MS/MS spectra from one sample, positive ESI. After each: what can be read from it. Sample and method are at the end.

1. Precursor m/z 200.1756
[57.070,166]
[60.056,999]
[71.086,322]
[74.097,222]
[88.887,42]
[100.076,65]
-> Ion C10H22N3O+, likely [M+H]+ of C10H21N3O; structure open. (p = 0.99). tR 225 s.
Peak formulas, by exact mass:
  100.076: C5H10NO+
  74.097: C4H12N+
  71.086: C5H11+
  57.070: C4H9+
Structure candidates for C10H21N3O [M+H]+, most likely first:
  10% N-(diaminomethylidene)nonanamide, CCCCCCCCC(=O)N=C(N)N (in silico)
  90% not listed

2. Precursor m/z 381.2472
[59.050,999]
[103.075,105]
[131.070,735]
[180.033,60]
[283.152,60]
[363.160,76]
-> Ion C18H37O8+, likely [M+H]+ of C18H36O8; structure open. Likely class: Organooxygen compounds. (p = 0.96). tR 233 s.
Peak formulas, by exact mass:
  131.070: C6H11O3+
  103.075: C5H11O2+
  59.050: C3H7O+
Structure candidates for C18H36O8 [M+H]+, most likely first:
  18% CC(O)COC(C)COC(C)COC(C)COC(C)COC(C)C(=O)O (in silico)
  5% CC(O)COC(C)COC(C)COC(C)C(=O)OC(C)COC(C)CO
  3% CC(O)COC(C)COC(C)COC(C)COC(C)COCCC(=O)O
  74% not listed

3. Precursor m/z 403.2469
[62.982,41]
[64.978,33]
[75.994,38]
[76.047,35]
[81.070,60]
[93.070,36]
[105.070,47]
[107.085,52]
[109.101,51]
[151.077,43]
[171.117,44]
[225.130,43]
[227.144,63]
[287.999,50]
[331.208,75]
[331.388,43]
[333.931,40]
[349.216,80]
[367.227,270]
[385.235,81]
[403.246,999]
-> Ion formula C24H35O5+; adduct and structure open. Likely class: Steroids and steroid derivatives. (p = 0.99). tR 237 s.
Peak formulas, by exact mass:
  403.246: C24H35O5+ (precursor)
  367.227: C24H31O3+ loss of 2 H2O
  349.216: C24H29O2+ loss of 3 H2O
  171.117: C13H15+
  109.101: C8H13+
  107.085: C8H11+
  105.070: C8H9+
  93.070: C7H9+
  81.070: C6H9+

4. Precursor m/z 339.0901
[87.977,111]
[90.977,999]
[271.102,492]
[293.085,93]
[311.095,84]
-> No confident match or formula. tR 240 s.

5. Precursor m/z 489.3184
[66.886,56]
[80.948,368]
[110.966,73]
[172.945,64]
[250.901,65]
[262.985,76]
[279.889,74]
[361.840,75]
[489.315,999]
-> Unknown. tR 260 s.

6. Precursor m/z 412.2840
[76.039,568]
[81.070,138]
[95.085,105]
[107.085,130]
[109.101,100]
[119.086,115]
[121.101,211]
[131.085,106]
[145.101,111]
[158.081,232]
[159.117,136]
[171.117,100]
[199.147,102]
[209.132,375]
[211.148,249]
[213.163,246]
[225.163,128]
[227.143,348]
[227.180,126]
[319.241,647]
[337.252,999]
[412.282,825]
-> Level 3: related to the [M+H-2H2O]+ ion of glycodeoxycholic acid, CC(CCC(=O)NCC(=O)O)C1CCC2C3CCC4CC(O)CCC4(C)C3CC(O)C12C, with -H2 (-2.0157 Da). That gives C26H38NO3+. The formula is firmer than the structure. tR 269 s.
Peak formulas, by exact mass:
  412.282: C26H38NO3+ (precursor)
  337.252: C24H33O+ loss of C2H5NO2
  319.241: C24H31+ loss of C2H7NO3
  227.180: C17H23+
  227.143: C16H19O+
  225.163: C17H21+
  213.163: C16H21+
  211.148: C16H19+
  209.132: C16H17+
  199.147: C15H19+
  171.117: C13H15+
  159.117: C12H15+
  158.081: C7H12NO3+
  145.101: C11H13+
  131.085: C10H11+
  121.101: C9H13+
  119.086: C9H11+
  109.101: C8H13+
  107.085: C8H11+
  95.085: C7H11+
  81.070: C6H9+
  76.039: C2H6NO2+

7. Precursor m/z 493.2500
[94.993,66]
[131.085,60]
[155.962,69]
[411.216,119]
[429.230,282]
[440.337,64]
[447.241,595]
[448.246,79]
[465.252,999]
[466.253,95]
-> Not annotated. tR 281 s.

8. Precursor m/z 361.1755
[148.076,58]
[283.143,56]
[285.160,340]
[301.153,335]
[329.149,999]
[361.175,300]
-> Ion formula C19H25N2O5+; adduct and structure open. (p = 0.97). tR 289 s.
Peak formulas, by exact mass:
  361.175: C19H25N2O5+ (precursor)
  329.149: C18H21N2O4+ loss of CH4O
  301.153: C17H21N2O3+ loss of C2H4O2
  285.160: C17H21N2O2+ loss of C2H4O3
  283.143: C17H19N2O2+ loss of C2H6O3
  148.076: C9H10NO+

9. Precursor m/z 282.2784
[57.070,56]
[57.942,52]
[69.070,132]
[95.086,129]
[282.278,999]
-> Ion formula C18H36NO+; adduct and structure open. (p = 1.00). tR 361 s.
Peak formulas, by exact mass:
  282.278: C18H36NO+ (precursor)
  95.086: C7H11+
  69.070: C5H9+
  57.070: C4H9+

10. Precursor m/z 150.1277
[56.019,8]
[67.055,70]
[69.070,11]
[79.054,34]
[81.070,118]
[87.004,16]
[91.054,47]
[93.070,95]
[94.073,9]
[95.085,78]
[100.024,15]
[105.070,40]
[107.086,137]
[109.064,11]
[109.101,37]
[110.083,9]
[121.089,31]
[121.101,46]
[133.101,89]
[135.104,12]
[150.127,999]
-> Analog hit: rimantadine | CC(N)C12CC3CC(CC(C3)C1)C2 | [M+H]+ | delta -30.0470 | -C2H6. Ion C10H16N+, neutral C10H15N. The formula is firmer than the structure. tR 386 s.
Peak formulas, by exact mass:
  150.127: C10H16N+ (precursor)
  133.101: C10H13+ loss of NH3
  121.101: C9H13+ loss of CH3N
  109.101: C8H13+ loss of C2H3N
  107.086: C8H11+ loss of C2H5N
  105.070: C8H9+ loss of C2H7N
  95.085: C7H11+ loss of C3H5N
  93.070: C7H9+ loss of C3H7N
  91.054: C7H7+ loss of C3H9N
  81.070: C6H9+ loss of C4H7N
  79.054: C6H7+ loss of C4H9N
  69.070: C5H9+ loss of C5H7N
  67.055: C5H7+ loss of C5H9N

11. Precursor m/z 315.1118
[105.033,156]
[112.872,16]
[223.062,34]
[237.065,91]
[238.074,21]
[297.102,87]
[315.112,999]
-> Ion C20H15N2O2+, likely [M+H]+ of C20H14N2O2; structure open. Likely class: Anthracenes. (p = 0.98). tR 394 s.
Peak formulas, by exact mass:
  315.112: C20H15N2O2+ (precursor)
  297.102: C20H13N2O+ loss of H2O
  238.074: C14H10N2O2+•
  237.065: C14H9N2O2+ loss of C6H6
  223.062: C14H9NO2+•
  105.033: C7H5O+
Structure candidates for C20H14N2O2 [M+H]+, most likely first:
  48% 1-amino-4-anilinoanthracene-9,10-dione, Nc1ccc(Nc2ccccc2)c2c1C(=O)c1ccccc1C2=O
  52% not listed

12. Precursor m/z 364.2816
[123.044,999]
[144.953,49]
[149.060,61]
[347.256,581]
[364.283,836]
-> Ion formula C20H39NNaO3+; adduct and structure open. This ion alone may not settle the call. (p = 0.91). tR 396 s.
Peak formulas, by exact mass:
  364.283: C20H39NNaO3+ (precursor)
  347.256: C20H36NaO3+ loss of NH3
  123.044: C7H7O2+

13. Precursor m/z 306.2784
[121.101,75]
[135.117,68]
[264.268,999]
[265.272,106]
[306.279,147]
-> Tentative composition C20H36NO+. (p = 0.74). tR 410 s.
Peak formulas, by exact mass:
  306.279: C20H36NO+ (precursor)
  264.268: C18H34N+ loss of C2H2O
  135.117: C10H15+
  121.101: C9H13+

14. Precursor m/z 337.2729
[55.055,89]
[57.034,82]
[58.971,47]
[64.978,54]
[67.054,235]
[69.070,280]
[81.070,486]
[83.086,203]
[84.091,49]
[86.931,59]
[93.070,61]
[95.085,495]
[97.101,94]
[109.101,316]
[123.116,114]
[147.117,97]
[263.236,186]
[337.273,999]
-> Ion formula C21H37O3+; adduct and structure open. (p = 1.00). tR 445 s.
Peak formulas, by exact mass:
  337.273: C21H37O3+ (precursor)
  263.236: C18H31O+ loss of C3H6O2
  147.117: C11H15+
  123.116: C9H15+
  109.101: C8H13+
  97.101: C7H13+
  95.085: C7H11+
  93.070: C7H9+
  83.086: C6H11+
  81.070: C6H9+
  69.070: C5H9+
  67.054: C5H7+
  57.034: C3H5O+
  55.055: C4H7+

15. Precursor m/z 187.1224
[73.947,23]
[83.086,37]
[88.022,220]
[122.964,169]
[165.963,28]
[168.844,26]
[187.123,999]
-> Unknown. tR 459 s.

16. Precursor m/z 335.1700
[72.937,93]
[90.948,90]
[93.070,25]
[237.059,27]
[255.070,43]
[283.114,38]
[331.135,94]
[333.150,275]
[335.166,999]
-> Unassigned. tR 473 s.

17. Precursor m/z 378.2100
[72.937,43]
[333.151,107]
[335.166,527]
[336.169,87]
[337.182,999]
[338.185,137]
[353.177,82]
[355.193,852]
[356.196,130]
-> Unassigned. tR 501 s.

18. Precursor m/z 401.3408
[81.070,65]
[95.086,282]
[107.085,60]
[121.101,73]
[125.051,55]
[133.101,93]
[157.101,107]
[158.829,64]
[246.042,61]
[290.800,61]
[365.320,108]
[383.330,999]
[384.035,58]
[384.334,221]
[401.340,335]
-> Ion formula C27H45O2+; adduct and structure open. Likely class: Steroids and steroid derivatives. (p = 1.00). tR 505 s.
Peak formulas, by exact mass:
  401.340: C27H45O2+ (precursor)
  383.330: C27H43O+ loss of H2O
  365.320: C27H41+ loss of 2 H2O
  157.101: C12H13+
  133.101: C10H13+
  121.101: C9H13+
  107.085: C8H11+
  95.086: C7H11+
  81.070: C6H9+

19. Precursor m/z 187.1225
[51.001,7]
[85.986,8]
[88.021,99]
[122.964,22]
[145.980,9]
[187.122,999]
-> No confident match or formula. tR 514 s.

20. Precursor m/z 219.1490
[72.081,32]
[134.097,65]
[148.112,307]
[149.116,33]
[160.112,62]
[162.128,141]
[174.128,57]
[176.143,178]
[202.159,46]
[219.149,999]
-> Ion C13H19N2O+, likely [M+H]+ of C13H18N2O; structure open. (p = 0.84). tR 560 s.
Peak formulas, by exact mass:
  219.149: C13H19N2O+ (precursor)
  176.143: C12H18N+ loss of HNCO
  174.128: C12H16N+ loss of CH3NO
  162.128: C11H16N+ loss of C2H3NO
  160.112: C11H14N+ loss of C2H5NO
  148.112: C10H14N+ loss of C3H5NO
  134.097: C9H12N+ loss of C4H7NO
  72.081: C4H10N+

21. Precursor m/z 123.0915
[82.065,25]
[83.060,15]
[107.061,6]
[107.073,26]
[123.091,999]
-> Ion formula C7H11N2+; adduct and structure open. (p = 1.00). tR 704 s.
Peak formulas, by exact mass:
  123.091: C7H11N2+ (precursor)
  107.073: C7H9N+•
  107.061: C6H7N2+ loss of CH4
  83.060: C4H7N2+ loss of C3H4
  82.065: C5H8N+ loss of C2H3N

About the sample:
Source: Rattus norvegicus
Mass spectrometer: Q Exactive
Study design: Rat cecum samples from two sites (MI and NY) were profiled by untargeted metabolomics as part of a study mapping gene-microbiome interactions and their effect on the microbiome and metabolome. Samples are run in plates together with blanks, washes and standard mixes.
Sample: method: C18 reverse phase, positive mode, Q Exactive; material: cecum; extract: 50% MeOH; setting: site NY
Title: CMI - SEED - Cecum Metabolomics
Keywords: rat, cecum, SEED, CMI
